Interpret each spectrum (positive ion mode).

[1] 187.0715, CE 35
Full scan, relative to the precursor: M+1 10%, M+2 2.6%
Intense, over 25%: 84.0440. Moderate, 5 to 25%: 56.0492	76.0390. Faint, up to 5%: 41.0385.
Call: Fragments: 84.0440 C4H6NO+, 76.0390 C2H6NO2+, 56.0492 C3H6N+. Composition C7H11N2O4+; not identified further. Estimated probability 1.00. Observed at 549 s.
Chance of each structure: NC(CCC(=O)O)C(=O)NCC(=O)O as [M+H-H2O]+ 0.12 | Pyroglutamylglycine, O=C(O)CNC(=O)C1CCC(O)=N1 as [M+H]+ 0.08 | none of these 0.80

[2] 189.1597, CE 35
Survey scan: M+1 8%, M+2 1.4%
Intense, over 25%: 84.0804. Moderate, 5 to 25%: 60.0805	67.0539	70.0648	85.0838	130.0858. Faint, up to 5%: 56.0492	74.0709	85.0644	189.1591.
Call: [M+H]+ of Nepsilon,nepsilon,nepsilon-trimethyllysine (C9H20N2O2); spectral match. C[N+](C)(C)CCCCC(N)C(=O)[O-]. Belongs to Organic acids and derivatives / Carboxylic acids and derivatives. Observed at 550 s.

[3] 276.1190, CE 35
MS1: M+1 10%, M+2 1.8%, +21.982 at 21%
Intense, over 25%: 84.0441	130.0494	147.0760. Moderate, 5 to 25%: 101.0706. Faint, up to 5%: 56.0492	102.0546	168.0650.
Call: Composition C10H18N3O6+; not identified further. Estimated probability 1.00. Observed at 550 s.

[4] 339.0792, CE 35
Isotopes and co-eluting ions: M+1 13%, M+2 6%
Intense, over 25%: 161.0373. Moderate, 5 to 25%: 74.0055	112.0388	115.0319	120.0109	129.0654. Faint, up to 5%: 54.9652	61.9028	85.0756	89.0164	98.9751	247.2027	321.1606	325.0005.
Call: Likely formula C10H18N4O5S2 ([M+H]+, ion C10H19N4O5S2+). Class: Carboxylic acids and derivatives. Estimated probability 0.98. Observed at 552 s.

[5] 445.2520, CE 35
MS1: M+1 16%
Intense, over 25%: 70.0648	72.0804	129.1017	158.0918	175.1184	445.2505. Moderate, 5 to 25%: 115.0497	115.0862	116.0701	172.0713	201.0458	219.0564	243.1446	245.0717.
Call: Fragments: 175.1184 C6H15N4O2+, 129.1017 C6H13N2O+, 72.0804 C4H10N+. Likely formula C17H32N8O6 ([M+H]+, ion C17H33N8O6+). Class: Polypeptides. Estimated probability 0.91. Observed at 553 s.

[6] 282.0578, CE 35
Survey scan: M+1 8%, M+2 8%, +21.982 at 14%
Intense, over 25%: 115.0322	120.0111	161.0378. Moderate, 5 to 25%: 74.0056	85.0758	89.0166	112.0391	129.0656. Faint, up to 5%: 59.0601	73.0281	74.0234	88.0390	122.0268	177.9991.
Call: Fragments: 161.0378 C5H9N2O2S+, 120.0111 C3H6NO2S+. Likely formula C8H15N3O4S2 ([M+H]+, ion C8H16N3O4S2+). Class: Carboxylic acids and derivatives. Estimated probability 0.99. Observed at 554 s.
Chance of each structure for C8H15N3O4S2 [M+H]+: CC(N)=NC(CSSCC(N)C(=O)O)C(=O)O (in silico) 0.18 | NC=CC(N)(CSSCC(N)C(=O)O)C(=O)O 0.06 | none of these 0.76

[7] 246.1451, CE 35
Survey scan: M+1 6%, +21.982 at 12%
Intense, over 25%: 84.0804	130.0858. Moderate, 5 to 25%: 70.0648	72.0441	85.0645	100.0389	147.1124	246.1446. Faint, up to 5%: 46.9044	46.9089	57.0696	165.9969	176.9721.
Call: Peaks explained: 130.0858 C6H12NO2+, 84.0804 C5H10N+. Likely formula C10H19N3O4 ([M+H]+, ion C10H20N3O4+). Class: Carboxylic acids and derivatives. Estimated probability 0.95. Observed at 555 s.

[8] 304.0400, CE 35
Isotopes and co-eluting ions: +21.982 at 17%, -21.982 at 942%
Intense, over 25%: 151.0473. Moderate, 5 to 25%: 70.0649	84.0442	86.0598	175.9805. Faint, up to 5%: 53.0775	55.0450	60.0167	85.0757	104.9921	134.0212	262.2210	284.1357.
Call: Likely formula C8H15N3O4S2 ([M+Na]+, ion C8H15N3NaO4S2+). Another ion of the same compound would help confirm this. Estimated probability 0.92. Observed at 555 s.

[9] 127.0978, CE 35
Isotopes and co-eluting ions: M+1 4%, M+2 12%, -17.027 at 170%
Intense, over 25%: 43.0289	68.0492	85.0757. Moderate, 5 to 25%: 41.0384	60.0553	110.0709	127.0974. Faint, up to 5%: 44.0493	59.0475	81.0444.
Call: Fragments: 110.0709 C5H8N3+, 85.0757 C4H9N2+, 81.0444 C4H5N2+, 68.0492 C4H6N+, 44.0493 C2H6N+, 41.0384 C3H5+. Likely formula C5H10N4 ([M+H]+, ion C5H11N4+). Class: Organonitrogen compounds. Estimated probability 0.98. Observed at 556 s.
Chance of each structure for C5H10N4 [M+H]+: 2-(3-cyanopropyl)guanidine, N#CCCCN=C(N)N 0.50 | CC1CC=NN1C(=N)N (in silico) 0.03 | none of these 0.47

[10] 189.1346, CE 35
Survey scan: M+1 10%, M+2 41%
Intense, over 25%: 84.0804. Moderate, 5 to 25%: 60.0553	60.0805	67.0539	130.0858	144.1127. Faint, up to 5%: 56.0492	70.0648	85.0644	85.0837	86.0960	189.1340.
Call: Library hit: Homoarginine; C7H16N4O2; [M+H]+; NC(N)=NCCCCC(N)C(=O)O. Compound class: Organic acids and derivatives / Carboxylic acids and derivatives. Observed at 556 s.

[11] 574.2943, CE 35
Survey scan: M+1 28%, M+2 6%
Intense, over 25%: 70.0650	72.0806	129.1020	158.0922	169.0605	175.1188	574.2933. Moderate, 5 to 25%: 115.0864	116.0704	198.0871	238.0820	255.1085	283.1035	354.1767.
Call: Fragment formulas: 175.1188 C6H15N4O2+, 158.0922 C6H12N3O2+, 72.0806 C4H10N+. Likely formula C22H39N9O9 ([M+H]+, ion C22H40N9O9+). Estimated probability 0.99. Observed at 557 s.

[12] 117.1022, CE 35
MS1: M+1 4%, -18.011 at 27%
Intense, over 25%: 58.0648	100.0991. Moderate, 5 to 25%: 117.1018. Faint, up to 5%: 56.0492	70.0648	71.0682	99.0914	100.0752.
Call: Likely formula C5H12N2O ([M+H]+, ion C5H13N2O+). Estimated probability 0.94. Observed at 557 s.
Chance of each structure for C5H12N2O [M+H]+: 1-methyl-4-oxidopiperazin-4-ium, CN1CC[NH+]([O-])CC1 0.25 | none of these 0.75

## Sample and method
Species: Homo sapiens
Acquired on: Thermo Orbitrap Fusion Lumos Tribrid
Material: bone marrow serum
Clinical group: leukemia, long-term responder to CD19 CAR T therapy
Method: HILIC positive
Treatment: CD19 CAR T cell therapy
Time: day 28 after CAR T infusion
Sample: outcome: Long-term responders
Study: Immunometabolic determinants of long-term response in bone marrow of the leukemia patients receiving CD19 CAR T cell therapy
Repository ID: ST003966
